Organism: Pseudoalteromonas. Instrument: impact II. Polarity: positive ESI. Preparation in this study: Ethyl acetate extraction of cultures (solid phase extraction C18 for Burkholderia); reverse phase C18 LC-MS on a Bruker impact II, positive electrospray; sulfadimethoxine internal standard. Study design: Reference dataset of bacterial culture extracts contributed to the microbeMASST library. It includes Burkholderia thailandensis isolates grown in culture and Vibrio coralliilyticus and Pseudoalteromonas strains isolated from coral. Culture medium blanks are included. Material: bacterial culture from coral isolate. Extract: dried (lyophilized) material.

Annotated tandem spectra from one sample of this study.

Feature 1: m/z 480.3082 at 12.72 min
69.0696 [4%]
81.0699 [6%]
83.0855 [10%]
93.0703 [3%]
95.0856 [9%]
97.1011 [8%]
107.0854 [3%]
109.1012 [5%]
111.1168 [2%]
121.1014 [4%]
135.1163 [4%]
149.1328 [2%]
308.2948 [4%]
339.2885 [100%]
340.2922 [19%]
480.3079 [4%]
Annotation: LPE 18:1, C23H46NO7P, [M+H]+; lysophosphatidylethanolamine by its class-specific fragments. The chain is known only by its carbons and double bonds.
Assigned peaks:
69.0696 = C5H9+
81.0699 = C6H9+
83.0855 = C6H11+
95.0856 = C7H11+
97.1011 = C7H13+
109.1012 = C8H13+
121.1014 = C9H13+
135.1163 = C10H15+
308.2948 = C20H38NO+
339.2885 = C21H39O3+
480.3079 = C23H47NO7P+ precursor

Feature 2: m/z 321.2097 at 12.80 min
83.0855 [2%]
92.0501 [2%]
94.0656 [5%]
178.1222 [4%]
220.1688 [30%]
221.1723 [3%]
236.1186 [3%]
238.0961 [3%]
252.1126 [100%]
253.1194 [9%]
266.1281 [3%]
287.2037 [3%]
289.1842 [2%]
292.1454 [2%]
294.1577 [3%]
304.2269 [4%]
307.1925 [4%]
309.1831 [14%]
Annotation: Unknown.

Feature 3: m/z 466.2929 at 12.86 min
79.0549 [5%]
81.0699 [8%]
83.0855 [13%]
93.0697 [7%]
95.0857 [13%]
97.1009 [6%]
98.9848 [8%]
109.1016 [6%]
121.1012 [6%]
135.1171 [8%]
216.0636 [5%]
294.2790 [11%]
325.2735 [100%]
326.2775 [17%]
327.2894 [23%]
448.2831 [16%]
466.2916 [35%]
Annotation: Lipid: LPE 17:1 (C22H44NO7P, [M+H]+).
Assigned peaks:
79.0549 = C6H7+
81.0699 = C6H9+
83.0855 = C6H11+
93.0697 = C7H9+
95.0857 = C7H11+
97.1009 = C7H13+
98.9848 = H4O4P+
109.1016 = C8H13+
121.1012 = C9H13+
135.1171 = C10H15+
216.0636 = C5H15NO6P+
294.2790 = C19H36NO+
325.2735 = C20H37O3+
327.2894 = C20H39O3+
448.2831 = C22H43NO6P+ loss of H2O
466.2916 = C22H45NO7P+ precursor

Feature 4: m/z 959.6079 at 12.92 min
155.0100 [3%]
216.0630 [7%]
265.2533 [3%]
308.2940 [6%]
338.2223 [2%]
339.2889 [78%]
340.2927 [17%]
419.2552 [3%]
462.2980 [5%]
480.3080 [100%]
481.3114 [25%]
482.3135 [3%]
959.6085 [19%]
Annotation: Composition C46H93N2O14P2+; not identified further. Confidence 0.97.
Assigned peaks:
216.0630 = C5H15NO6P+
308.2940 = C20H38NO+
339.2889 = C21H39O3+
462.2980 = C23H45NO6P+
480.3080 = C23H47NO7P+
959.6085 = C46H93N2O14P2+ precursor

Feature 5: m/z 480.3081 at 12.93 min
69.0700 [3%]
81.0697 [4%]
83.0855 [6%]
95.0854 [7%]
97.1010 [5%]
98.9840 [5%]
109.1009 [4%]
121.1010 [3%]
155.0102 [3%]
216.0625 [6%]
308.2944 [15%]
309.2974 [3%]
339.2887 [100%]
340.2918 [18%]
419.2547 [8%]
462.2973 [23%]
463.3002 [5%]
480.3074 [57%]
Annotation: [M+H]+ of LPE 18:1, C23H46NO7P (rule-based lipid annotation).
Assigned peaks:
81.0697 = C6H9+
83.0855 = C6H11+
95.0854 = C7H11+
97.1010 = C7H13+
98.9840 = H4O4P+
109.1009 = C8H13+
216.0625 = C5H15NO6P+
308.2944 = C20H38NO+
339.2887 = C21H39O3+
419.2547 = C21H40O6P+ loss of C2H7NO
462.2973 = C23H45NO6P+ loss of H2O
480.3074 = C23H47NO7P+ precursor

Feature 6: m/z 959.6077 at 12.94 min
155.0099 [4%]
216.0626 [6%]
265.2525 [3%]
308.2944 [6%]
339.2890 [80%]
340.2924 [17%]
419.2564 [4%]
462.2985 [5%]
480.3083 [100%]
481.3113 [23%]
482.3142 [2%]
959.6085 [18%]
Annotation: Composition C46H93N2O14P2+; not identified further. Class: Glycerophospholipids. Confidence 0.97.
Assigned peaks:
216.0626 = C5H15NO6P+
308.2944 = C20H38NO+
339.2890 = C21H39O3+
480.3083 = C23H47NO7P+
959.6085 = C46H93N2O14P2+ precursor

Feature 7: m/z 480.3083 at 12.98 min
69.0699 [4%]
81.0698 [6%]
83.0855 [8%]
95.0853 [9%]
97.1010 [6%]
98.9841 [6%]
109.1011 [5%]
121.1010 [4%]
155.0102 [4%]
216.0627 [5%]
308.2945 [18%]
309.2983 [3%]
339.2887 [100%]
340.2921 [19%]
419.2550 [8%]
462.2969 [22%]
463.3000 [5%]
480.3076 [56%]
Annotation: LPE 18:1, C23H46NO7P, [M+H]+; lysophosphatidylethanolamine by its class-specific fragments.
Assigned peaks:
81.0698 = C6H9+
83.0855 = C6H11+
95.0853 = C7H11+
97.1010 = C7H13+
98.9841 = H4O4P+
109.1011 = C8H13+
216.0627 = C5H15NO6P+
308.2945 = C20H38NO+
339.2887 = C21H39O3+
419.2550 = C21H40O6P+ loss of C2H7NO
462.2969 = C23H45NO6P+ loss of H2O
480.3076 = C23H47NO7P+ precursor

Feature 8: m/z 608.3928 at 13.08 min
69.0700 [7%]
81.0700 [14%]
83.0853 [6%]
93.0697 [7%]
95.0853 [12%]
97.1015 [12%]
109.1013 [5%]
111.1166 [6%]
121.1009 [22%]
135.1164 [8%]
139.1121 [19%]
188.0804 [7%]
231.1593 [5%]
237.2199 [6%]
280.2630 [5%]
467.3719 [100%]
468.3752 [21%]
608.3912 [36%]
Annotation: Composition C30H59NO9P+; not identified further. Class: Glycerophospholipids. Confidence 0.95.
Assigned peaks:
69.0700 = C5H9+
81.0700 = C6H9+
83.0853 = C6H11+
93.0697 = C7H9+
95.0853 = C7H11+
97.1015 = C7H13+
109.1013 = C8H13+
111.1166 = C8H15+
121.1009 = C9H13+
135.1164 = C10H15+
139.1121 = C9H15O+
231.1593 = C12H23O4+
280.2630 = C18H34NO+
467.3719 = C28H51O5+
608.3912 = C30H59NO9P+ precursor

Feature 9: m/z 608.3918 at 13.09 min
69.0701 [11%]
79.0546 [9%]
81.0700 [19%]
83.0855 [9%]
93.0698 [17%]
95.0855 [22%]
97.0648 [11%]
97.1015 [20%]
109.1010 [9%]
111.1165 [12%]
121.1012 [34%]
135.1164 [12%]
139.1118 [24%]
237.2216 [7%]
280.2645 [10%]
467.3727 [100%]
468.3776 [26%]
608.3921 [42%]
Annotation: Composition C30H59NO9P+; not identified further. Class: Glycerophospholipids. Confidence 0.95.
Assigned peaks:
69.0701 = C5H9+
79.0546 = C6H7+
81.0700 = C6H9+
83.0855 = C6H11+
93.0698 = C7H9+
95.0855 = C7H11+
97.0648 = C6H9O+
97.1015 = C7H13+
109.1010 = C8H13+
111.1165 = C8H15+
121.1012 = C9H13+
135.1164 = C10H15+
139.1118 = C9H15O+
237.2216 = C16H29O+
467.3727 = C28H51O5+
608.3921 = C30H59NO9P+ precursor

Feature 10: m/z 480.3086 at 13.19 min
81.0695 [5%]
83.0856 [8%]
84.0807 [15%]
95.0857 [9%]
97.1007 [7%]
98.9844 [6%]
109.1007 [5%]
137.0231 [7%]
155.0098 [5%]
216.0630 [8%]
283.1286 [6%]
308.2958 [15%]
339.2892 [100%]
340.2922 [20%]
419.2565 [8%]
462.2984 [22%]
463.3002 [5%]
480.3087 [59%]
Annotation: lysophosphatidylethanolamine; LPE 18:1; C23H46NO7P; [M+H]+.
Assigned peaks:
81.0695 = C6H9+
83.0856 = C6H11+
84.0807 = C5H10N+
95.0857 = C7H11+
97.1007 = C7H13+
98.9844 = H4O4P+
109.1007 = C8H13+
137.0231 = C7H5O3+
155.0098 = C3H8O5P+
216.0630 = C5H15NO6P+
339.2892 = C21H39O3+
419.2565 = C21H40O6P+ loss of C2H7NO
462.2984 = C23H45NO6P+ loss of H2O
480.3087 = C23H47NO7P+ precursor

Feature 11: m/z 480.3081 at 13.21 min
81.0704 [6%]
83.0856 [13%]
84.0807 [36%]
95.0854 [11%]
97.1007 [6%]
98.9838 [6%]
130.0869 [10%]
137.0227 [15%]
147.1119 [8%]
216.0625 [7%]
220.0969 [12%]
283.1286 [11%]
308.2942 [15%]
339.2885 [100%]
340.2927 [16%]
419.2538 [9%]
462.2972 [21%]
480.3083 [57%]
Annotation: [M+H]+ of LPE 18:1, C23H46NO7P (rule-based lipid annotation).
Assigned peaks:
81.0704 = C6H9+
83.0856 = C6H11+
84.0807 = C5H10N+
95.0854 = C7H11+
97.1007 = C7H13+
98.9838 = H4O4P+
130.0869 = C6H12NO2+
137.0227 = C7H5O3+
216.0625 = C5H15NO6P+
220.0969 = C12H14NO3+
308.2942 = C20H38NO+
339.2885 = C21H39O3+
462.2972 = C23H45NO6P+ loss of H2O
480.3083 = C23H47NO7P+ precursor

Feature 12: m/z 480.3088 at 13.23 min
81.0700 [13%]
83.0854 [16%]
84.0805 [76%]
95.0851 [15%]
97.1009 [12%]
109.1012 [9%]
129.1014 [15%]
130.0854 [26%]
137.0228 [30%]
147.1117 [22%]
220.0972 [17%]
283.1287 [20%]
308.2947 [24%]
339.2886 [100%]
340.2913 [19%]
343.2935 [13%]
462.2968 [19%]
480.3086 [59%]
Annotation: lysophosphatidylethanolamine; LPE 18:1; C23H46NO7P; [M+H]+.
Assigned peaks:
81.0700 = C6H9+
83.0854 = C6H11+
84.0805 = C5H10N+
95.0851 = C7H11+
97.1009 = C7H13+
109.1012 = C8H13+
130.0854 = C6H12NO2+
137.0228 = C7H5O3+
220.0972 = C12H14NO3+
308.2947 = C20H38NO+
339.2886 = C21H39O3+
462.2968 = C23H45NO6P+ loss of H2O
480.3086 = C23H47NO7P+ precursor

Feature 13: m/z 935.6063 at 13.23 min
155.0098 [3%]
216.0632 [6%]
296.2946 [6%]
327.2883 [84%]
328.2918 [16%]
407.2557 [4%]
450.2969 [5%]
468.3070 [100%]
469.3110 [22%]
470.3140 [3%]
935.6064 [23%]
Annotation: Composition C44H93N2O14P2+; not identified further. Confidence 0.96.
Assigned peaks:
216.0632 = C5H15NO6P+
296.2946 = C19H38NO+
327.2883 = C20H39O3+
407.2557 = C20H40O6P+
450.2969 = C22H45NO6P+
935.6064 = C44H93N2O14P2+ precursor

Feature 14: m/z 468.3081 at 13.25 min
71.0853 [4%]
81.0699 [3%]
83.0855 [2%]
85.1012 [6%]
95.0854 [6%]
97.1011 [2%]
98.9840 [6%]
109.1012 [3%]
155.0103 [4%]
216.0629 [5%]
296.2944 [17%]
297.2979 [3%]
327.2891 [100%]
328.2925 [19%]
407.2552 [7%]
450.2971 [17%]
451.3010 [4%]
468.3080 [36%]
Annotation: Fragments are those of a lysophosphatidylethanolamine. Mass fits LPE 17:0, C22H46NO7P, as [M+H]+. The spectrum gives chain length, not branching or attachment site.
Assigned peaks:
71.0853 = C5H11+
85.1012 = C6H13+
95.0854 = C7H11+
98.9840 = H4O4P+
216.0629 = C5H15NO6P+
296.2944 = C19H38NO+
327.2891 = C20H39O3+
407.2552 = C20H40O6P+ loss of C2H7NO
450.2971 = C22H45NO6P+ loss of H2O
468.3080 = C22H47NO7P+ precursor

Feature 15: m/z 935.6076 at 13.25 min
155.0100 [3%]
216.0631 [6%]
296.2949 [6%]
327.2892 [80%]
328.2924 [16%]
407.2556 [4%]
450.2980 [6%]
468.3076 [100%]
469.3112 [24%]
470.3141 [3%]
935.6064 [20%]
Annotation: Composition C44H93N2O14P2+; not identified further. Confidence 0.96.
Assigned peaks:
216.0631 = C5H15NO6P+
296.2949 = C19H38NO+
327.2892 = C20H39O3+
407.2556 = C20H40O6P+
450.2980 = C22H45NO6P+
468.3076 = C22H47NO7P+
935.6064 = C44H93N2O14P2+ precursor

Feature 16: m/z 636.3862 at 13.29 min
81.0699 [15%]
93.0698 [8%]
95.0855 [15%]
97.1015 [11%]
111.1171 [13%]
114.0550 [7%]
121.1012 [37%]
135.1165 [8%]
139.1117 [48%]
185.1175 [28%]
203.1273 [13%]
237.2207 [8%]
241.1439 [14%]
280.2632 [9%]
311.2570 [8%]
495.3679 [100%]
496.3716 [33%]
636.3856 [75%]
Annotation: Composition C31H59NO10P+; not identified further. Class: Glycerophospholipids. Confidence 0.94.
Assigned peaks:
81.0699 = C6H9+
93.0698 = C7H9+
95.0855 = C7H11+
97.1015 = C7H13+
111.1171 = C8H15+
114.0550 = C5H8NO2+
121.1012 = C9H13+
135.1165 = C10H15+
139.1117 = C9H15O+
185.1175 = C10H17O3+
203.1273 = C10H19O4+
237.2207 = C16H29O+
241.1439 = C13H21O4+
280.2632 = C18H34NO+
311.2570 = C19H35O3+
495.3679 = C29H51O6+
636.3856 = C31H59NO10P+ precursor

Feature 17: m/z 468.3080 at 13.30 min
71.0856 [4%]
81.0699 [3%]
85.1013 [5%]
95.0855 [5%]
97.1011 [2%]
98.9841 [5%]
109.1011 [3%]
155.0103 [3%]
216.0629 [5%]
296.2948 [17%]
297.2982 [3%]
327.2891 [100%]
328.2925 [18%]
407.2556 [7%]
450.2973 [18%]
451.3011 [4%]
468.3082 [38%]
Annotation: Level 3: LPE 17:0 | C22H46NO7P | [M+H]+. The spectrum gives chain length, not branching or attachment site.
Assigned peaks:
85.1013 = C6H13+
95.0855 = C7H11+
98.9841 = H4O4P+
216.0629 = C5H15NO6P+
296.2948 = C19H38NO+
327.2891 = C20H39O3+
407.2556 = C20H40O6P+ loss of C2H7NO
450.2973 = C22H45NO6P+ loss of H2O
468.3082 = C22H47NO7P+ precursor

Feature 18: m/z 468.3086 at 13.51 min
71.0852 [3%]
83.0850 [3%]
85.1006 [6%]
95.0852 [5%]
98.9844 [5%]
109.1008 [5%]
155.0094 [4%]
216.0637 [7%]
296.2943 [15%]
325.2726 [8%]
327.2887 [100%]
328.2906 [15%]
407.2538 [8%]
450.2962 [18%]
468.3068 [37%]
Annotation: Level 3: LPE 17:0 | C22H46NO7P | [M+H]+.
Assigned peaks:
85.1006 = C6H13+
95.0852 = C7H11+
98.9844 = H4O4P+
109.1008 = C8H13+
155.0094 = C3H8O5P+
216.0637 = C5H15NO6P+
296.2943 = C19H38NO+
325.2726 = C20H37O3+
327.2887 = C20H39O3+
450.2962 = C22H45NO6P+ loss of H2O
468.3068 = C22H47NO7P+ precursor

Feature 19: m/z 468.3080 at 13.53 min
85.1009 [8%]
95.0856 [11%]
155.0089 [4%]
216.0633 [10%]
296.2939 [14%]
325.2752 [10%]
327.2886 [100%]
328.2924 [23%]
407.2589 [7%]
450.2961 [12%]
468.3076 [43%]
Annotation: lysophosphatidylethanolamine; LPE 17:0; C22H46NO7P; [M+H]+. Branching and the place of the chain on the backbone are not determined.
Assigned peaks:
85.1009 = C6H13+
95.0856 = C7H11+
216.0633 = C5H15NO6P+
296.2939 = C19H38NO+
327.2886 = C20H39O3+
450.2961 = C22H45NO6P+ loss of H2O
468.3076 = C22H47NO7P+ precursor

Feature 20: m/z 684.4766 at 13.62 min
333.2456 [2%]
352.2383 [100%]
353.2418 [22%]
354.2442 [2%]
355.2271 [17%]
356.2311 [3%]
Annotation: Unassigned.

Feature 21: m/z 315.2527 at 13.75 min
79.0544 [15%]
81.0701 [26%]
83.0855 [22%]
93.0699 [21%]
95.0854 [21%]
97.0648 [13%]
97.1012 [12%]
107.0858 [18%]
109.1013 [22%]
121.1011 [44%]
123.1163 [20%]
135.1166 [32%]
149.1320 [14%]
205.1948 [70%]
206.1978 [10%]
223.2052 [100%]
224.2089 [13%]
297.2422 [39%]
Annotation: C18H35O4+; most likely C18H34O4 as [M+H]+. No structure assigned. Class: Glycerolipids. Confidence 0.98.
Assigned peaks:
79.0544 = C6H7+
81.0701 = C6H9+
83.0855 = C6H11+
93.0699 = C7H9+
95.0854 = C7H11+
97.0648 = C6H9O+
97.1012 = C7H13+
107.0858 = C8H11+
109.1013 = C8H13+
121.1011 = C9H13+
123.1163 = C9H15+
135.1166 = C10H15+
149.1320 = C11H17+
205.1948 = C15H25+
223.2052 = C15H27O+ loss of C3H8O3
297.2422 = C18H33O3+ loss of H2O

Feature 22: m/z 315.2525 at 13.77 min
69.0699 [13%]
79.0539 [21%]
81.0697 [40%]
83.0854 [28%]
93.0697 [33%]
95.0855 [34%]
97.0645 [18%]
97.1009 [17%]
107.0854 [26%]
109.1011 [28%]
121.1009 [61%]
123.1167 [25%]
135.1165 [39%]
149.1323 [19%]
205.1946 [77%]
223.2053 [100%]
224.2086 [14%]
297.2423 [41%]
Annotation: C18H35O4+; most likely C18H34O4 as [M+H]+. No structure assigned. Class: Glycerolipids. Confidence 0.98.
Assigned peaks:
69.0699 = C5H9+
79.0539 = C6H7+
81.0697 = C6H9+
83.0854 = C6H11+
93.0697 = C7H9+
95.0855 = C7H11+
97.0645 = C6H9O+
97.1009 = C7H13+
107.0854 = C8H11+
109.1011 = C8H13+
121.1009 = C9H13+
123.1167 = C9H15+
135.1165 = C10H15+
149.1323 = C11H17+
205.1946 = C15H25+
223.2053 = C15H27O+ loss of C3H8O3
297.2423 = C18H33O3+ loss of H2O

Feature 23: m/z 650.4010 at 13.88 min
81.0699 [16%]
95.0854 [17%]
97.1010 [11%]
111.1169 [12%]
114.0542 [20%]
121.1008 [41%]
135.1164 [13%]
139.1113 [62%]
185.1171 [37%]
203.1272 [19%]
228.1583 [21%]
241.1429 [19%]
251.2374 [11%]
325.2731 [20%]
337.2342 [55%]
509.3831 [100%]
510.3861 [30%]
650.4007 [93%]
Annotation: Best ion formula, uncertain: C32H61NO10P+.
Assigned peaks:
81.0699 = C6H9+
95.0854 = C7H11+
97.1010 = C7H13+
111.1169 = C8H15+
114.0542 = C5H8NO2+
121.1008 = C9H13+
135.1164 = C10H15+
139.1113 = C9H15O+
185.1171 = C10H17O3+
203.1272 = C10H19O4+
241.1429 = C13H21O4+
251.2374 = C17H31O+
325.2731 = C20H37O3+
509.3831 = C30H53O6+
650.4007 = C32H61NO10P+ precursor

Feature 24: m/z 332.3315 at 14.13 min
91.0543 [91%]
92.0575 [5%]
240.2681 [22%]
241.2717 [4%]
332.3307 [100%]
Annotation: [M]+ of C23H42N: Benzyl-dimethyl-tetradecylammonium, CCCCCCCCCCCCCC[N+](C)(C)Cc1ccccc1, or an isomer much like it. Class: Benzene and substituted derivatives. Confidence 0.93.
Chance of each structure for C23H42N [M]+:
Benzyl-dimethyl-tetradecylammonium, CCCCCCCCCCCCCC[N+](C)(C)Cc1ccccc1, p=0.93
something else, p=0.07
Assigned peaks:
91.0543 = C7H7+
240.2681 = C16H34N+ loss of C7H8
332.3307 = C23H42N+ precursor

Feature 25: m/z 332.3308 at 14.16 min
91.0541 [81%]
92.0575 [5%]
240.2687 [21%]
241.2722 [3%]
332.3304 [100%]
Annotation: [M]+ of C23H42N: Benzyl-dimethyl-tetradecylammonium, CCCCCCCCCCCCCC[N+](C)(C)Cc1ccccc1, or an isomer much like it. Class: Benzene and substituted derivatives. Confidence 0.94.
Chance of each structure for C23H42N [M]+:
Benzyl-dimethyl-tetradecylammonium, CCCCCCCCCCCCCC[N+](C)(C)Cc1ccccc1, p=0.94
something else, p=0.06
Assigned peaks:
91.0541 = C7H7+
240.2687 = C16H34N+ loss of C7H8
332.3304 = C23H42N+ precursor

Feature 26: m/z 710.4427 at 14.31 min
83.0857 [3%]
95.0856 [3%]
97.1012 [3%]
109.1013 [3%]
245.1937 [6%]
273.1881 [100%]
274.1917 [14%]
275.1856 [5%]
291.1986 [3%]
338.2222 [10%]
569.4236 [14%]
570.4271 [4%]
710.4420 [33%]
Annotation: Not annotated.

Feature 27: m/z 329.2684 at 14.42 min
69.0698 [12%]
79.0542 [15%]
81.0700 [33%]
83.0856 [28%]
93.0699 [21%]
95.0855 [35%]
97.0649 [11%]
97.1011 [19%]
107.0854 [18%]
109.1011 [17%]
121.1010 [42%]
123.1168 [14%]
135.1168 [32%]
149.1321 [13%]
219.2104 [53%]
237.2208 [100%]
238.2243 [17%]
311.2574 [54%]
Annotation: Composition C19H37O4+; not identified further. Confidence 1.00.
Assigned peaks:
69.0698 = C5H9+
79.0542 = C6H7+
81.0700 = C6H9+
83.0856 = C6H11+
93.0699 = C7H9+
95.0855 = C7H11+
97.0649 = C6H9O+
97.1011 = C7H13+
107.0854 = C8H11+
109.1011 = C8H13+
121.1010 = C9H13+
123.1168 = C9H15+
135.1168 = C10H15+
149.1321 = C11H17+
219.2104 = C16H27+
237.2208 = C16H29O+ loss of C3H8O3
311.2574 = C19H35O3+ loss of H2O

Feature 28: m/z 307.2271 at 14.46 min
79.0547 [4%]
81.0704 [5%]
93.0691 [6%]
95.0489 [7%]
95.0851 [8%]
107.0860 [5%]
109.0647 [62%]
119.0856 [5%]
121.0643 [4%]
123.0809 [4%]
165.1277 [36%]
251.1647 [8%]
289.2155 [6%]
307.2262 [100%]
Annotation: Composition C19H31O3+; not identified further. Confidence 1.00.
Assigned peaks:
79.0547 = C6H7+
81.0704 = C6H9+
93.0691 = C7H9+
95.0489 = C6H7O+
95.0851 = C7H11+
107.0860 = C8H11+
109.0647 = C7H9O+
119.0856 = C9H11+
121.0643 = C8H9O+
123.0809 = C8H11O+
165.1277 = C11H17O+
251.1647 = C15H23O3+ loss of C4H8
289.2155 = C19H29O2+ loss of H2O
307.2262 = C19H31O3+ precursor

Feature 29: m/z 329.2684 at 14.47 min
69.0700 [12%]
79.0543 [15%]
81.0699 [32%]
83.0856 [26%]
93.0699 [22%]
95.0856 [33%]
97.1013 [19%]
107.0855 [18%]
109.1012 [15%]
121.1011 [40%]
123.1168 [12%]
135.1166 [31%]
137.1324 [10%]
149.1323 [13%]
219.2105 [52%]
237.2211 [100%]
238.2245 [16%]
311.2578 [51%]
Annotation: Composition C19H37O4+; not identified further. Confidence 1.00.
Assigned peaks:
69.0700 = C5H9+
79.0543 = C6H7+
81.0699 = C6H9+
83.0856 = C6H11+
93.0699 = C7H9+
95.0856 = C7H11+
97.1013 = C7H13+
107.0855 = C8H11+
109.1012 = C8H13+
121.1011 = C9H13+
123.1168 = C9H15+
135.1166 = C10H15+
137.1324 = C10H17+
149.1323 = C11H17+
219.2105 = C16H27+
237.2211 = C16H29O+ loss of C3H8O3
311.2578 = C19H35O3+ loss of H2O
